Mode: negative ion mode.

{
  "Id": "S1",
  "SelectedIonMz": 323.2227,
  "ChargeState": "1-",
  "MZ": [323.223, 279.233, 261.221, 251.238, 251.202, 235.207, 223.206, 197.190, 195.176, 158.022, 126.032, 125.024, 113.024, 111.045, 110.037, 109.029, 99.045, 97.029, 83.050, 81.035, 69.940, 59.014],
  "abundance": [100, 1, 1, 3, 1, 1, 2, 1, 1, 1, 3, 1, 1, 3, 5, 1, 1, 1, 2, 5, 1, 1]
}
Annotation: Composition C19H31O4-; not identified further. Collision energy 27.5.
Peak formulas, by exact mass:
  323.223: C19H31O4- precursor
  279.233: C18H31O2- loss of CO2
  251.238: C17H31O- loss of C2O3
  251.202: C16H27O2- loss of C3H4O2
  235.207: C16H27O- loss of C3H4O3
  223.206: C15H27O- loss of C4H4O3
  195.176: C13H23O- loss of C6H8O3
  126.032: C6H6O3-•
  125.024: C6H5O3- loss of C13H26O
  113.024: C5H5O3-
  111.045: C6H7O2-
  110.037: C6H6O2-•
  109.029: C6H5O2-
  99.045: C5H7O2-
  97.029: C5H5O2-
  83.050: C5H7O-
  81.035: C5H5O-
  59.014: C2H3O2-

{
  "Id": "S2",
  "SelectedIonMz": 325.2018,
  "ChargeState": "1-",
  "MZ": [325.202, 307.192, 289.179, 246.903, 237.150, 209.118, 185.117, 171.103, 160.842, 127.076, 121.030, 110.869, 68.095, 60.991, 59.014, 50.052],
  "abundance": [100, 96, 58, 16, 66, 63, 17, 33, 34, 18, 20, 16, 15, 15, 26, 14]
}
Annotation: Likely formula C18H30O5 ([M-H]-, ion C18H29O5-). Collision energy 27.5.
Peak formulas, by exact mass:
  325.202: C18H29O5- precursor
  307.192: C18H27O4- loss of H2O
  237.150: C14H21O3- loss of C4H8O2
  209.118: C12H17O3- loss of C6H12O2
  171.103: C9H15O3- loss of C9H14O2
  127.076: C7H11O2- loss of C11H18O3
  121.030: C7H5O2-
  59.014: C2H3O2-

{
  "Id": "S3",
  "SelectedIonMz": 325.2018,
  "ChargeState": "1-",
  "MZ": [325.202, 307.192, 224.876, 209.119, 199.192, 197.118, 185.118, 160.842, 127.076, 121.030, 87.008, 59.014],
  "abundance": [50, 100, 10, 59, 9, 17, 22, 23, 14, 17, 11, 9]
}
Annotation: Likely formula C18H30O5 ([M-H]-, ion C18H29O5-). Collision energy 27.5.
Peak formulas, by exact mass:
  325.202: C18H29O5- precursor
  307.192: C18H27O4- loss of H2O
  209.119: C12H17O3- loss of C6H12O2
  197.118: C11H17O3- loss of C7H12O2
  185.118: C10H17O3- loss of C8H12O2
  127.076: C7H11O2- loss of C11H18O3
  121.030: C7H5O2-
  87.008: C3H3O3-
  59.014: C2H3O2-

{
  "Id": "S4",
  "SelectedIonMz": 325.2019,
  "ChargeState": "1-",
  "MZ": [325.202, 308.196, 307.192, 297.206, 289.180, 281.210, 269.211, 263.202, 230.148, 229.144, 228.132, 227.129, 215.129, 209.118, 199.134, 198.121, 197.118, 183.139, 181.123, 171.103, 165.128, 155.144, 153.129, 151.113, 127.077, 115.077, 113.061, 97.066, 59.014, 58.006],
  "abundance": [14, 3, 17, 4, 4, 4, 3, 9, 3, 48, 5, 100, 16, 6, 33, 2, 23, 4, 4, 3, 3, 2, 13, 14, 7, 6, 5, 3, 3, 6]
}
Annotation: Likely formula C18H30O5 ([M-H]-, ion C18H29O5-). Class: Fatty Acyls. Collision energy 27.5.
Peak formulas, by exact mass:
  325.202: C18H29O5- precursor
  307.192: C18H27O4- loss of H2O
  263.202: C17H27O2- loss of CH2O3
  229.144: C12H21O4- loss of C6H8O
  227.129: C12H19O4- loss of C6H10O
  215.129: C11H19O4- loss of C7H10O
  209.118: C12H17O3- loss of C6H12O2
  199.134: C11H19O3- loss of C7H10O2
  197.118: C11H17O3- loss of C7H12O2
  153.129: C10H17O- loss of C8H12O4
  151.113: C10H15O- loss of C8H14O4
  127.077: C7H11O2- loss of C11H18O3
  115.077: C6H11O2-
  113.061: C6H9O2-

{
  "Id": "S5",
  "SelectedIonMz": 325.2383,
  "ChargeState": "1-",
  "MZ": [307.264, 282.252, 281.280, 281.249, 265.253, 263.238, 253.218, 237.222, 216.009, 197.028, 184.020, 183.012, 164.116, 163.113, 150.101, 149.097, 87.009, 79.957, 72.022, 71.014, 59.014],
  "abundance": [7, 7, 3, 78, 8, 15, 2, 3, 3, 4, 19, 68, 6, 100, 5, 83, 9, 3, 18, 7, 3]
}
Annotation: Likely formula C19H34O4 ([M-H]-, ion C19H33O4-). Collision energy 27.5.
Structure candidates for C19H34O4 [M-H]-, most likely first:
  CCCCCCCCCCCCCC=C1C(=O)OC(C)(O)C1O (in silico): 11%
  Chaetomellic acid A, CCCCCCCCCCCCCCC(C(=O)O)=C(C)C(=O)O: 6%
  not listed: 83%
Peak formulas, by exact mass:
  281.249: C18H33O2- loss of CO2
  263.238: C18H31O- loss of CH2O3
  163.113: C11H15O- loss of C8H18O3
  149.097: C10H13O- loss of C9H20O3
  87.009: C3H3O3-
  71.014: C3H3O2-

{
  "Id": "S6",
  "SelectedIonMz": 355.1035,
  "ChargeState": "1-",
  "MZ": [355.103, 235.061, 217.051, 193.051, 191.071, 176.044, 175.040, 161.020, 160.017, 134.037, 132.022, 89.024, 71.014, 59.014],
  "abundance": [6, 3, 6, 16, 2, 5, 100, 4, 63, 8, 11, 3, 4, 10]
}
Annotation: Likely formula C16H20O9 ([M-H]-, ion C16H19O9-). Class: Cinnamic acids and derivatives. Collision energy 27.5.
Structure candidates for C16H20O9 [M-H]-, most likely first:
  COc1cc(C=CC(=O)OC2C(O)OC(CO)C(O)C2O)ccc1O: 47%
  HY-N2723, COc1cc(C=CC(=O)OCC2OC(O)C(O)C(O)C2O)ccc1O: 4%
  Feruloyl Hexoside, COc1cc(C=CC(=O)OC2OC(CO)C(O)C(O)C2O)ccc1O: 4%
  not listed: 45%
Peak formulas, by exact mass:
  355.103: C16H19O9- precursor
  217.051: C12H9O4- loss of C4H10O5
  193.051: C10H9O4- loss of C6H10O5
  175.040: C10H7O3- loss of C6H12O6
  71.014: C3H3O2-
  59.014: C2H3O2-

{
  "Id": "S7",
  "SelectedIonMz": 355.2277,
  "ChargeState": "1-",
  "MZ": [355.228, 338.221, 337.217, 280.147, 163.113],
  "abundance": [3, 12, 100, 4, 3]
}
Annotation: Likely formula C23H32O3 ([M-H]-, ion C23H31O3-). Collision energy 27.5.
Structure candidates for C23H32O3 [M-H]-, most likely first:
  Cc1cc(O)c(C(C)(C)C)cc1C(O)c1cc(C(C)(C)C)c(O)cc1C (in silico): 15%
  Cc1cc(C(O)c2cc(C)c(O)c(C(C)(C)C)c2)cc(C(C)(C)C)c1O (in silico): 3%
  not listed: 82%
Peak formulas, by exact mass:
  355.228: C23H31O3- precursor
  337.217: C23H29O2- loss of H2O

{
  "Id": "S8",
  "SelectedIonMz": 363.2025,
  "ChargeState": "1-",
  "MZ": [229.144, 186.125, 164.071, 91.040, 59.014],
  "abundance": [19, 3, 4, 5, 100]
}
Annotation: Composition C17H31O8-; not identified further. Collision energy 27.5.
Peak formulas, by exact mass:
  229.144: C12H21O4- loss of C5H10O4
  91.040: C3H7O3-
  59.014: C2H3O2-

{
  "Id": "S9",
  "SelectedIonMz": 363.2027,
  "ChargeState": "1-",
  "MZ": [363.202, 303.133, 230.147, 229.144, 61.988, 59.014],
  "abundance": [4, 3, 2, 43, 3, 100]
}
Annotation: Composition C17H31O8-; not identified further. Collision energy 27.5.
Peak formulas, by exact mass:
  363.202: C17H31O8- precursor
  229.144: C12H21O4- loss of C5H10O4
  59.014: C2H3O2-

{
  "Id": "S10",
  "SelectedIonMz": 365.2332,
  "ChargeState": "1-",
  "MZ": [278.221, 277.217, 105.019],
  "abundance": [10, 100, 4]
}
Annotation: Likely formula C21H34O5 ([M-H]-, ion C21H33O5-). Collision energy 27.5.
Peak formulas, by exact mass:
  277.217: C18H29O2- loss of C3H4O3
  105.019: C3H5O4-

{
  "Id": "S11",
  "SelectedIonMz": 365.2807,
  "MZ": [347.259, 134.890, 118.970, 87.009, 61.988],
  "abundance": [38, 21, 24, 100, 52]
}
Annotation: Unassigned. Collision energy 27.5.

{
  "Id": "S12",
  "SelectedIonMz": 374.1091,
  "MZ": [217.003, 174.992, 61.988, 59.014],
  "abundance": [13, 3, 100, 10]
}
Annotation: Unassigned. Collision energy 27.5.

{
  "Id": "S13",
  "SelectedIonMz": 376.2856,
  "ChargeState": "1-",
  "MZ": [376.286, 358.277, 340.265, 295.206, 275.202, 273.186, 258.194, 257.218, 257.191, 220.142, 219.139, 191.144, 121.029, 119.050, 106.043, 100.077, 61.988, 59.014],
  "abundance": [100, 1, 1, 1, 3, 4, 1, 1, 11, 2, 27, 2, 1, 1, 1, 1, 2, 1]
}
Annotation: Likely formula C23H39NO3 ([M-H]-, ion C23H38NO3-). Collision energy 27.5.
Peak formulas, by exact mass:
  376.286: C23H38NO3- precursor
  295.206: C21H27O- loss of C2H11NO2
  275.202: C18H27O2- loss of C5H11NO
  273.186: C18H25O2- loss of C5H13NO
  257.191: C18H25O- loss of C5H13NO2
  219.139: C14H19O2- loss of C9H19NO
  191.144: C13H19O- loss of C10H19NO2

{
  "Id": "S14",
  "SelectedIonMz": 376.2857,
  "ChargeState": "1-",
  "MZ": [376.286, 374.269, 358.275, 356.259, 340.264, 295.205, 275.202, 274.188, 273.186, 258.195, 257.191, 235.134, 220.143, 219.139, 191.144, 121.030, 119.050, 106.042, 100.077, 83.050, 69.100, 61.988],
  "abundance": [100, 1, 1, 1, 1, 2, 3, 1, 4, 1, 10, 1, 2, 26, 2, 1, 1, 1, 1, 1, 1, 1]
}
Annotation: Likely formula C23H39NO3 ([M-H]-, ion C23H38NO3-). Collision energy 27.5.
Peak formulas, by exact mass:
  376.286: C23H38NO3- precursor
  340.264: C23H34NO- loss of 2 H2O
  275.202: C18H27O2- loss of C5H11NO
  273.186: C18H25O2- loss of C5H13NO
  257.191: C18H25O- loss of C5H13NO2
  219.139: C14H19O2- loss of C9H19NO
  191.144: C13H19O- loss of C10H19NO2

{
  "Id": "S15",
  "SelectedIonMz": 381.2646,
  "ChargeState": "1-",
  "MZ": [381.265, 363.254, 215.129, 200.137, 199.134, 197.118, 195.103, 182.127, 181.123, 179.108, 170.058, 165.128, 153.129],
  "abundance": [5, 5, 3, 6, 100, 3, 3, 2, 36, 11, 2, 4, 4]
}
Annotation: Composition C22H37O5-; not identified further. Collision energy 27.5.
Peak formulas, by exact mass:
  381.265: C22H37O5- precursor
  363.254: C22H35O4- loss of H2O
  199.134: C11H19O3- loss of C11H18O2
  181.123: C11H17O2-
  179.108: C11H15O2-
  165.128: C11H17O-

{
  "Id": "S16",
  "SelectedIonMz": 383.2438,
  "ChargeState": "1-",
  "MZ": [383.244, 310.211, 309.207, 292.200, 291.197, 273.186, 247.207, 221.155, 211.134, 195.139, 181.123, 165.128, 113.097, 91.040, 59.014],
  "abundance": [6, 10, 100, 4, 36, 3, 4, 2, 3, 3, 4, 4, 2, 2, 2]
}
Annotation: Composition C21H35O6-; not identified further. Class: Fatty Acyls. Collision energy 27.5.
Peak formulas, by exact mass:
  383.244: C21H35O6- precursor
  309.207: C18H29O4- loss of C3H6O2
  291.197: C18H27O3- loss of C3H8O3
  247.207: C17H27O- loss of C4H8O5

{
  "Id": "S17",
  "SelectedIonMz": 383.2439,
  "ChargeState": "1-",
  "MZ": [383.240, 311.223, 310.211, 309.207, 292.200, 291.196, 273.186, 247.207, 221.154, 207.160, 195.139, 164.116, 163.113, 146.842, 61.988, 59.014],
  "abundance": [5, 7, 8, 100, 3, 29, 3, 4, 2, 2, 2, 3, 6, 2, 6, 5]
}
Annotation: Composition C21H35O6-; not identified further. Collision energy 27.5.
Peak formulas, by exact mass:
  383.240: C21H35O6- precursor
  311.223: C18H31O4- loss of C3H4O2
  309.207: C18H29O4- loss of C3H6O2
  291.196: C18H27O3- loss of C3H8O3
  163.113: C11H15O-
  59.014: C2H3O2-

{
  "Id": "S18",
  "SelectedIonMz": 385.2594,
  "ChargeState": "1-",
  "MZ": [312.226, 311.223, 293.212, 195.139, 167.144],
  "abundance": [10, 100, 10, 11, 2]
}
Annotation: Composition C21H37O6-; not identified further. Class: Fatty Acyls. Collision energy 27.5.
Peak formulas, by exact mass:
  311.223: C18H31O4- loss of C3H6O2
  293.212: C18H29O3- loss of C3H8O3
  195.139: C12H19O2- loss of C9H18O4

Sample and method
Organism listed for the study: Pinellia ternata
Acquired on: Q Exactive
Title: Reference metabolome of Pinellia ternata, several tissues, redundant spectra removed
